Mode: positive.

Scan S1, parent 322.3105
55.0550   0.04 C4H7+; 57.0706   0.04 C4H9+; 67.0549   0.04 C5H7+; 69.0705   0.11 C5H9+; 81.0705   0.08 C6H9+; 83.0861   0.10 C6H11+
95.0860   0.10 C7H11+; 97.1016   0.08 C7H13+; 109.1015   0.06 C8H13+; 121.1014   0.03 C9H13+; 123.1172   0.04 C9H15+; 135.1170   0.03 C10H15+
293.2839   0.06 C20H37O+ (CH3N lost); 322.3106   1.00 precursor
-> Ion formula C21H40NO+; adduct and structure open. It comes off at 11.7 min.

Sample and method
Source given for the study: dissolved organic matter
Mass spectrometer: Q Exactive Plus
Preparation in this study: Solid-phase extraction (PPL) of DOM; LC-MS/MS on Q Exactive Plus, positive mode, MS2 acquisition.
Sample: material: dissolved organic matter, PPL extract
Study: NIOZ data for DOM interlaboratory study
MassIVE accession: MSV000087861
